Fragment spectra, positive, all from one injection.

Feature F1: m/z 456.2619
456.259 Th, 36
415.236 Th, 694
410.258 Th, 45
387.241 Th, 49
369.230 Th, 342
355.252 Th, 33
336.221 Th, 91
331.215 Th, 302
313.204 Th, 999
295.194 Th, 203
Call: No confident match or formula. RT 3.0 min. Energy setting: 25.

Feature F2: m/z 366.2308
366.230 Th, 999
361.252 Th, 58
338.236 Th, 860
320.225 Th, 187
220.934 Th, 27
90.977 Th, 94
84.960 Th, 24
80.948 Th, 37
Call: Unknown. RT 3.1 min. Energy setting: 25.

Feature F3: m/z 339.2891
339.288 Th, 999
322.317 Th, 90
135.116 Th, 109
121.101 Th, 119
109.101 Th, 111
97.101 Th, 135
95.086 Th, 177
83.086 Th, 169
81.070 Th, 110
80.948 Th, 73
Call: Ion formula C21H39O3+; adduct and structure open. RT 3.2 min. Energy setting: 25.
Peak assignments: 81.070 C6H9+ | 83.086 C6H11+ | 95.086 C7H11+ | 97.101 C7H13+ | 109.101 C8H13+ | 121.101 C9H13+ | 135.116 C10H15+ | 339.288 C21H39O3+ (precursor)

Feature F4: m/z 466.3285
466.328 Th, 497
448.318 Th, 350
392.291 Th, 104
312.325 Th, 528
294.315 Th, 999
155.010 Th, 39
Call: Ion C23H49NO6P+, likely [M+H]+ of C23H48NO6P; structure open. Likely class: Glycerophospholipids. RT 3.3 min. Energy setting: 25.
Peak assignments: 294.315 C20H40N+ (loss of C3H9O6P) | 312.325 C20H42NO+ (loss of C3H7O5P) | 448.318 C23H47NO5P+ (loss of H2O) | 466.328 C23H49NO6P+ (precursor)

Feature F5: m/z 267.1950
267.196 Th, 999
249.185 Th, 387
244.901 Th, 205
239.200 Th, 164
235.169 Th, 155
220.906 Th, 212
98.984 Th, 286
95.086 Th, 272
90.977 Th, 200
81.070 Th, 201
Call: Ion formula C16H27O3+; adduct and structure open. RT 3.7 min. Energy setting: 25.
Peak assignments: 81.070 C6H9+ (loss of C10H18O3) | 95.086 C7H11+ (loss of C9H16O3) | 235.169 C15H23O2+ (loss of CH4O) | 239.200 C15H27O2+ (loss of CO) | 249.185 C16H25O2+ (loss of H2O) | 267.196 C16H27O3+ (precursor)

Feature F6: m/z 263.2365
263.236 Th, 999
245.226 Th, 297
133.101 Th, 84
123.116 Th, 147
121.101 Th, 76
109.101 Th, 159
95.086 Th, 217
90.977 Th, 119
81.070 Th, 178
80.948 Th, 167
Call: Ion formula C18H31O+; adduct and structure open. RT 3.8 min. Energy setting: 25.
Peak assignments: 81.070 C6H9+ (loss of C12H22O) | 95.086 C7H11+ (loss of C11H20O) | 109.101 C8H13+ (loss of C10H18O) | 121.101 C9H13+ (loss of C9H18O) | 123.116 C9H15+ (loss of C9H16O) | 133.101 C10H13+ (loss of C8H18O) | 245.226 C18H29+ (loss of H2O) | 263.236 C18H31O+ (precursor)

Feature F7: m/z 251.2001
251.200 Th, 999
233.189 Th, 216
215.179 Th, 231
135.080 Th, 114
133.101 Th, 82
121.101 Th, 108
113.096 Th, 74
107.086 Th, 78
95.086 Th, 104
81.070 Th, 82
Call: Ion formula C16H27O2+; adduct and structure open. RT 3.8 min. Energy setting: 25.
Peak assignments: 81.070 C6H9+ (loss of C10H18O2) | 95.086 C7H11+ (loss of C9H16O2) | 107.086 C8H11+ (loss of C8H16O2) | 113.096 C7H13O+ (loss of C9H14O) | 121.101 C9H13+ (loss of C7H14O2) | 133.101 C10H13+ (loss of C6H14O2) | 135.080 C9H11O+ (loss of C7H16O) | 215.179 C16H23+ (loss of 2 H2O) | 233.189 C16H25O+ (loss of H2O) | 251.200 C16H27O2+ (precursor)

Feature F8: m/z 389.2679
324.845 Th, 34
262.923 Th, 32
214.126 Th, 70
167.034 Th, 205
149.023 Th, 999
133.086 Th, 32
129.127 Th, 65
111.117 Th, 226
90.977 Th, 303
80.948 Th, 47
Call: Ion formula C24H37O4+; adduct and structure open. Likely class: Benzene and substituted derivatives. RT 3.9 min. Energy setting: 25.
Structure candidates for C24H36O4 [M+H]+, most likely first: 2-O-(2-cyclohexylethyl) 1-O-octyl benzene-1,2-dicarboxylate, CCCCCCCCOC(=O)c1ccccc1C(=O)OCCC1CCCCC1: 0.06 | 2-O-(2-ethylcyclohexyl) 1-O-octyl benzene-1,2-dicarboxylate, CCCCCCCCOC(=O)c1ccccc1C(=O)OC1CCCCC1CC: 0.06 | CCCCC(CC)COC(=O)c1ccccc1C(=O)OCCC1CCCCC1: 0.06 | not listed: 0.82
Peak assignments: 111.117 C8H15+ | 129.127 C8H17O+ | 149.023 C8H5O3+ | 167.034 C8H7O4+

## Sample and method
Species: Homo sapiens
Instrument: ABI Sciex 6600 TripleTOF
Genotype: circLARP2 knockout
Strain: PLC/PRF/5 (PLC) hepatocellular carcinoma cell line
Material: Cultured cells
Sample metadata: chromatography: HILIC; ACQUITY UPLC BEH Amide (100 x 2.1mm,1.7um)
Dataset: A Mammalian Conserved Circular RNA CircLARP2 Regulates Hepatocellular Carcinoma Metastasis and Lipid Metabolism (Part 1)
